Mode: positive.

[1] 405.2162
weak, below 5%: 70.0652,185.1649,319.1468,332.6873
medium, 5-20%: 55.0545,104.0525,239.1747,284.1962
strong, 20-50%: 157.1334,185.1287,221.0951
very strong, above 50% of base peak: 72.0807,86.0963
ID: Ion C17H33N4O5S+, likely [M+H]+ of C17H32N4O5S; structure open. It comes off at 3.8 min.
Fragment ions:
- 55.0545 = C4H7+
- 72.0807 = C4H10N+
- 86.0963 = C5H12N+
- 104.0525 = C4H10NS+
- 157.1334 = C8H17N2O+
- 185.1287 = C9H17N2O2+
- 239.1747 = C13H23N2O2+
- 284.1962 = C14H26N3O3+

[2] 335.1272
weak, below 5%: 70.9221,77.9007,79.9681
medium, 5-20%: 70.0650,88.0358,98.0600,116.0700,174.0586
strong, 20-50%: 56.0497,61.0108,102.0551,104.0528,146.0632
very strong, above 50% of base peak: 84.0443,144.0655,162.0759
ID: Ion C13H23N2O6S+, likely [M+H]+ of C13H22N2O6S; structure open. It comes off at 3.9 min.
Possible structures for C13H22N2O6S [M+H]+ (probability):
- COC(=O)C(CCC(=O)O)NC(=O)C(CCSC)NC(C)=O (in silico) 0.20
- something else 0.80
Fragment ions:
- 56.0497 = C3H6N+
- 61.0108 = C2H5S+
- 70.0650 = C4H8N+
- 84.0443 = C4H6NO+
- 98.0600 = C5H8NO+
- 102.0551 = C4H8NO2+
- 104.0528 = C4H10NS+
- 116.0700 = C5H10NO2+
- 144.0655 = C6H10NO3+
- 146.0632 = C6H12NOS+
- 162.0759 = C6H12NO4+
- 174.0586 = C7H12NO2S+

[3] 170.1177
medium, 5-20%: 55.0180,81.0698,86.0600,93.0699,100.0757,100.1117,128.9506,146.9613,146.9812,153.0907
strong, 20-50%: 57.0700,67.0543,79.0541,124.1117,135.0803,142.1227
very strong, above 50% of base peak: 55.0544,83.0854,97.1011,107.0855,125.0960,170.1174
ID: Composition C9H16NO2+; not identified further. It comes off at 4.0 min.
Fragment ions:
- 55.0180 = C3H3O+
- 55.0544 = C4H7+
- 57.0700 = C4H9+
- 67.0543 = C5H7+
- 79.0541 = C6H7+ loss of C3H9NO2
- 81.0698 = C6H9+ loss of C3H7NO2
- 83.0854 = C6H11+ loss of C3H5NO2
- 86.0600 = C4H8NO+ loss of C5H8O
- 93.0699 = C7H9+ loss of C2H7NO2
- 97.1011 = C7H13+ loss of C2H3NO2
- 100.0757 = C5H10NO+ loss of C4H6O
- 100.1117 = C6H14N+ loss of C3H2O2
- 107.0855 = C8H11+ loss of CH5NO2
- 124.1117 = C8H14N+ loss of CH2O2
- 125.0960 = C8H13O+ loss of CH3NO
- 135.0803 = C9H11O+ loss of H2O + NH3
- 142.1227 = C8H16NO+ loss of CO
- 153.0907 = C9H13O2+ loss of NH3
- 170.1174 = precursor

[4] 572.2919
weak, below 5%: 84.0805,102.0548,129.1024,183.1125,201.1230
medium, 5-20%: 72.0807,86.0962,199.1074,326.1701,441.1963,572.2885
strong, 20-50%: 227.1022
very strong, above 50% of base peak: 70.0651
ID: Ion C25H42N5O10+, likely [M+H]+ of C25H41N5O10; structure open. Likely class: Polypeptides. It comes off at 4.0 min.
Fragment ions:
- 70.0651 = C4H8N+
- 72.0807 = C4H10N+
- 84.0805 = C5H10N+
- 86.0962 = C5H12N+
- 199.1074 = C9H15N2O3+
- 227.1022 = C10H15N2O4+
- 326.1701 = C15H24N3O5+
- 572.2885 = precursor

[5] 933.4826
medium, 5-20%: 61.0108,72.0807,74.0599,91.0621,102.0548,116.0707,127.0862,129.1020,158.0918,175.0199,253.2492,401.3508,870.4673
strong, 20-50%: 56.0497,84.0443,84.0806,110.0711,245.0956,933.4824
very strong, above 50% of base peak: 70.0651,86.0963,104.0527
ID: Composition C46H65N10O11+; not identified further. This ion alone may not settle the call. It comes off at 4.3 min.
Fragment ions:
- 56.0497 = C3H6N+
- 70.0651 = C4H8N+
- 72.0807 = C4H10N+
- 74.0599 = C3H8NO+
- 84.0443 = C4H6NO+
- 84.0806 = C5H10N+
- 86.0963 = C5H12N+
- 102.0548 = C4H8NO2+
- 110.0711 = C5H8N3+
- 116.0707 = C5H10NO2+
- 127.0862 = C6H11N2O+
- 129.1020 = C6H13N2O+
- 158.0918 = C6H12N3O2+
- 933.4824 = precursor

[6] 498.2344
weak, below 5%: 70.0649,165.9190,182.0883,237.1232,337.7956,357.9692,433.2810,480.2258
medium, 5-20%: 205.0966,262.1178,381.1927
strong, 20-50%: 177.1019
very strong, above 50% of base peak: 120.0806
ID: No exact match. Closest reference: PheGlyGlyPhe, NC(Cc1ccccc1)C(=O)NCC(=O)NCC(=O)NC(Cc1ccccc1)C(=O)O ([M+H]+ 427.1976), shifted by +71.0371 (+C3H5NO). Formula C25H31N5O6, [M+H]+. The scaffold is a hypothesis. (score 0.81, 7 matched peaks). It comes off at 4.5 min.
Fragment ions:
- 120.0806 = C8H10N+
- 177.1019 = C10H13N2O+
- 205.0966 = C11H13N2O2+
- 237.1232 = C12H17N2O3+
- 262.1178 = C13H16N3O3+
- 381.1927 = C21H25N4O3+

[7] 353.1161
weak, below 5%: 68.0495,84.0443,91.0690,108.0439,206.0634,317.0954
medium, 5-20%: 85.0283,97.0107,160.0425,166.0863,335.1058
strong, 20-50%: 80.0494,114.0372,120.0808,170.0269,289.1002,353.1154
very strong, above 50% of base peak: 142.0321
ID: Composition C16H21N2O5S+; not identified further. It comes off at 4.5 min.
Possible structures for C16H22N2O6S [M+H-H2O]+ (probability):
- O=C(O)CCC(O)NC(CS)C(=O)NC(Cc1ccccc1)C(=O)O (in silico) 0.13
- something else 0.87
Fragment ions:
- 80.0494 = C5H6N+
- 84.0443 = C4H6NO+
- 85.0283 = C4H5O2+
- 97.0107 = C5H5S+
- 114.0372 = C5H8NS+
- 120.0808 = C8H10N+
- 142.0321 = C6H8NOS+
- 160.0425 = C6H10NO2S+
- 166.0863 = C9H12NO2+
- 170.0269 = C7H8NO2S+
- 289.1002 = C15H17N2O2S+ loss of CH2O2 + H2O
- 335.1058 = C16H19N2O4S+ loss of H2O
- 353.1154 = precursor

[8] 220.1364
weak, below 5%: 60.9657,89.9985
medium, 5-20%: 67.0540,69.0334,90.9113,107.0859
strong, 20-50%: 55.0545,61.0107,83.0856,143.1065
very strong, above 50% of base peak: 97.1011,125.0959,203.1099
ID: Composition C10H22NO2S+; not identified further. Likely class: Lactones. It comes off at 4.5 min.
Fragment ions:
- 55.0545 = C4H7+
- 61.0107 = C2H5S+
- 67.0540 = C5H7+
- 69.0334 = C4H5O+
- 83.0856 = C6H11+
- 97.1011 = C7H13+
- 107.0859 = C8H11+
- 125.0959 = C8H13O+ loss of C2H9NOS
- 143.1065 = C8H15O2+ loss of C2H7NS
- 203.1099 = C10H19O2S+ loss of NH3

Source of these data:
Organism: Mus musculus
Acquired on: Q Exactive
Study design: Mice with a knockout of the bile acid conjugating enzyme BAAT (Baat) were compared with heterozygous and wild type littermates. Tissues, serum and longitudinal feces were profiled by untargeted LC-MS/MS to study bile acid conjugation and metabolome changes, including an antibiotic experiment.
Material: feces
Genotype: wild type
Extract: 70% methanol
Title: BAAT knockout mouse metabolome
